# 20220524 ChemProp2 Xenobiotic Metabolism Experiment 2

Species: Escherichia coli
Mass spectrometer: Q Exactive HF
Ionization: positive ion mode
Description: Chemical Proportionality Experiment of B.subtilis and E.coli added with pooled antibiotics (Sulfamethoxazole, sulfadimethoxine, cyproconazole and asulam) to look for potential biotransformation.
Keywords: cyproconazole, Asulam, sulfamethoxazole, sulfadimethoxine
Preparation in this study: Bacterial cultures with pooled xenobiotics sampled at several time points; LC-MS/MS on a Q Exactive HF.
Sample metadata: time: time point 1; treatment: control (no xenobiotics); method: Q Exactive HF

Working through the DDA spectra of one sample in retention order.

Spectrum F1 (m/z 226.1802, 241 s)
180.175 / 100 "C12H22N+ (loss of CH2O2)"
226.180 / 91 "C13H24NO2+ (precursor)"
83.086 / 75 "C6H11+"
81.070 / 66 "C6H9+"
95.086 / 59 "C7H11+"
163.148 / 49 "C12H19+ (loss of CH5NO2)"
97.102 / 41 "C7H13+"
107.086 / 37 "C8H11+"
69.071 / 37 "C5H9+"
121.102 / 36 "C9H13+"
93.071 / 29 "C7H9+"
67.055 / 28 "C5H7+"
55.055 / 27 "C4H7+"
57.071 / 26 "C4H9+"
Annotation: The ion is C13H24NO2+. Estimated probability 1.00.
Structure candidates, most likely first: 13-amino-13-oxotridecanoic acid, NC(=O)CCCCCCCCCCCC(=O)O as [M+H-H2O]+ (in silico), p=0.09; azacyclotetradecane-2,14-dione, O=C1CCCCCCCCCCCC(=O)N1 as [M+H]+, p=0.03; 12-(methylamino)-12-oxododecanoic acid, CNC(=O)CCCCCCCCCCC(=O)O as [M+H-H2O]+, p=0.03; not listed, p=0.85

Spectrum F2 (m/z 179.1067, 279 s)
179.106 / 100 "C11H15O2+ (precursor)"
57.071 / 55 "C4H9+"
123.044 / 13 "C7H7O2+ (loss of C4H8)"
155.975 / 9
95.050 / 6 "C6H7O+ (loss of C5H8O)"
174.983 / 5
Annotation: C11H15O2+; most likely C11H14O2 as [M+H]+. No structure assigned. Estimated probability 0.97.
Structure candidates for C11H14O2 [M+H]+, most likely first: 4-tert-Butylbenzoic acid, CC(C)(C)c1ccc(C(=O)O)cc1, p=0.32; 5-tert-butyl-2-hydroxybenzaldehyde, CC(C)(C)c1ccc(O)c(C=O)c1, p=0.04; not listed, p=0.64

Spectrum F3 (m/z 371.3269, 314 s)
268.263 / 100 "C17H34NO+"
224.842 / 13
91.058 / 11
71.086 / 7 "C5H11+"
126.966 / 6
95.085 / 4 "C7H11+"
105.848 / 4
Annotation: The ion is C21H43N2O3+. Likely class: Carboxylic acids and derivatives. Estimated probability 1.00.

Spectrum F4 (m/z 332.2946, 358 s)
74.097 / 100 "C4H12N+"
220.081 / 28
91.054 / 25 "C7H7+"
119.085 / 16 "C9H11+"
240.267 / 14
58.066 / 13 "C3H8N+"
220.107 / 12
80.948 / 11
57.070 / 9 "C4H9+"
263.769 / 5
Annotation: The ion is C22H38NO+. Estimated probability 0.99.

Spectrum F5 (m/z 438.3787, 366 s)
89.060 / 100
133.086 / 47
219.988 / 31
239.148 / 21
74.097 / 11
57.070 / 10 "C4H9+"
219.962 / 8
303.327 / 7
177.112 / 6
107.071 / 5 "C4H11O3+"
59.050 / 5 "C3H7O+"
353.213 / 5
Annotation: C23H52NO6+; most likely C23H48O6 as [M+NH4]+. No structure assigned. Likely class: Organooxygen compounds. Estimated probability 0.92.
Structure candidates for C23H48O6 [M+NH4]+, most likely first: 2-[2-[2-[2-(2-tridecoxyethoxy)ethoxy]ethoxy]ethoxy]ethanol, CCCCCCCCCCCCCOCCOCCOCCOCCOCCO, p=0.19; CCCCCCCCCCCC(C)OCCOCCOCCOCCOCCO (in silico), p=0.13; not listed, p=0.68

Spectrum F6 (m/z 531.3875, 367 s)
531.386 / 100 "C27H56NaO8+ (precursor)"
218.188 / 57
303.329 / 13
218.168 / 11 "C15H22O+•"
326.782 / 5
477.339 / 5
Annotation: C27H56NaO8+; most likely C27H56O8 as [M+Na]+. No structure assigned. Likely class: Organooxygen compounds. This ion alone may not settle the call. Estimated probability 0.91.

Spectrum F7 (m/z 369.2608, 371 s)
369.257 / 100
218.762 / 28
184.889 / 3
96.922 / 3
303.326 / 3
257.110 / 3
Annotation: Unassigned.

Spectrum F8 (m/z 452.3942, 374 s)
89.060 / 100
218.844 / 55
133.086 / 51
239.149 / 22 "C10H23O6+"
303.342 / 8
419.002 / 7
246.288 / 7
177.112 / 7
152.187 / 7
352.381 / 6
218.773 / 6
Annotation: C24H54NO6+; most likely C24H50O6 as [M+NH4]+. No structure assigned. Estimated probability 0.93.
Structure candidates for C24H50O6 [M+NH4]+, most likely first: CCCCCCCCCCCCCCOCCOCCOCCOCCOCCO, p=0.30; CCCCCCCCCCCCC(C)OCCOCCOCCOCCOCCO (in silico), p=0.06; CCCCCCCCCCCC(CC)OCCOCCOCCOCCOCCO (in silico), p=0.03; not listed, p=0.61
